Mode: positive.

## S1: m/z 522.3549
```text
(86.093,4%)
(104.105,20%) = C5H14NO+
(124.997,4%)
(184.071,54%) = C5H15NO4P+
(185.075,4%)
(203.179,2%)
(403.244,3%)
(463.273,2%)
(504.349,8%)
(522.356,100%) = C26H53NO7P+ precursor
```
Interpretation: Tentative: LPC 18:1 (C26H52NO7P, [M+H]+). tR 359 s.

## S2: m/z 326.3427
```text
(106.035,5%)
(122.105,4%)
(209.125,5%)
(247.171,3%)
(270.311,4%) = C18H40N+ (loss of C3H4O)
(282.313,4%) = C19H40N+ (loss of C2H4O)
(284.293,73%) = C18H38NO+ (loss of C3H6)
(285.298,11%)
(324.328,13%)
(326.341,100%) = C21H44NO+ precursor
```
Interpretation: Likely formula C21H43NO ([M+H]+, ion C21H44NO+). tR 506 s.
Structure candidates for C21H43NO [M+H]+, most likely first: N-propan-2-yloctadecanamide, CCCCCCCCCCCCCCCCCC(=O)NC(C)C: 33%; 16-methyl-N-propan-2-ylheptadecanamide, CC(C)CCCCCCCCCCCCCCC(=O)NC(C)C: 3%; other: 64%

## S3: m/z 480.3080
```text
(95.081,8%)
(104.105,8%) = C5H14NO+
(198.050,9%) = C5H13NO5P+
(308.291,16%) = C20H38NO+ (loss of C3H9O6P)
(310.310,11%) = C20H40NO+ (loss of C3H7O6P)
(339.289,100%) = C21H39O3+ (loss of C2H8NO4P)
(340.290,30%)
(419.248,7%)
(462.298,30%) = C23H45NO6P+ (loss of H2O)
(480.307,90%) = C23H47NO7P+ precursor
```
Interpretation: Ion formula C23H47NO7P+; adduct and structure open. tR 357 s.

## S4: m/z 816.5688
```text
(171.137,100%) = C10H19O2+
(172.140,10%)
(199.167,4%)
(816.569,42%) = C40H82NO15+ precursor
```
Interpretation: Likely formula C40H78O15 ([M+NH4]+, ion C40H82NO15+). tR 420 s.
Structure candidates for C40H78O15 [M+NH4]+, most likely first: CCCCCCCC(=O)OCCOCCOCCOCCOCCOCCOCCOCCOCCOCCOCCOCCOC(=O)CCCCCCC: 43%; CCCCCCCCCC(=O)OCCOCCOCCOCCOCCOCCOCCOCCOCCOCCOCCOCCOC(=O)CCCCC: 12%; CCCCC(CC)C(=O)OCCOCCOCCOCCOCCOCCOCCOCCOCCOCCOCCOCCOC(=O)C(CC)CCCC: 11%; CCCCCCCC(=O)OCCOCCOCCOCCOCCOCCOCCOCCOCCOCCOCCOCCOC(=O)C(CC)CCCC: 9%; other: 25%

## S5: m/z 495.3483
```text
(87.042,3%)
(89.058,18%)
(133.084,26%)
(171.138,3%)
(177.111,13%)
(221.136,5%)
(311.293,100%) = C20H39O2+ (loss of C10H9NaO2)
(312.296,27%)
(313.301,4%)
```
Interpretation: Ion formula C30H48NaO4+; adduct and structure open. This ion alone may not settle the call. tR 474 s.

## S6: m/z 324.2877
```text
(81.068,10%) = C6H9+
(95.084,7%) = C7H11+
(109.097,3%)
(247.241,4%) = C18H31+ (loss of C2H7NO2)
(263.235,6%) = C18H31O+ (loss of C2H7NO)
(265.253,4%) = C18H33O+ (loss of C2H5NO)
(283.259,7%) = C18H35O2+ (loss of C2H3N)
(306.279,10%) = C20H36NO+ (loss of H2O)
(307.261,8%) = C20H35O2+ (loss of NH3)
(324.288,100%) = C20H38NO2+ precursor
```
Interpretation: Ion formula C20H38NO2+; adduct and structure open. tR 390 s.

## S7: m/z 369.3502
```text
(95.084,6%) = C7H11+
(107.083,4%)
(121.099,9%) = C9H13+
(135.115,13%) = C10H15+
(147.115,23%) = C11H15+
(149.129,4%)
(161.131,15%) = C12H17+
(175.149,7%) = C13H19+ (loss of C14H26)
(189.162,5%) = C14H21+ (loss of C13H24)
(369.350,100%) = C27H45+ precursor
```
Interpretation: Ion formula C27H45+; adduct and structure open. Likely class: Steroids and steroid derivatives. tR 575 s.

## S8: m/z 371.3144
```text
(89.059,14%)
(97.098,17%)
(135.114,19%)
(149.129,15%)
(163.145,14%)
(167.142,16%) = C11H19O+
(185.152,20%) = C11H21O2+ (loss of C11H22O2)
(247.243,14%)
(265.254,100%) = C18H33O+ (loss of C4H10O3)
(283.262,51%) = C18H35O2+ (loss of C4H8O2)
```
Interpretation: Likely formula C22H42O4 ([M+H]+, ion C22H43O4+). tR 468 s.
Structure candidates for C22H42O4 [M+H]+, most likely first: 12-butanoyloxyoctadecanoic acid, CCCCCCC(CCCCCCCCCCC(=O)O)OC(=O)CCC: 9%; 9-butanoyloxyoctadecanoic acid, CCCCCCCCCC(CCCCCCCC(=O)O)OC(=O)CCC: 6%; other: 85%

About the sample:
Organism: Homo sapiens
MS platform: maXis impact HD
Method: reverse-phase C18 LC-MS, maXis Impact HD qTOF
Material: stool (fecal swab)
Extract: 90% ethanol-water
Project: American Gut Phase 1 - Metabolomics
Accession: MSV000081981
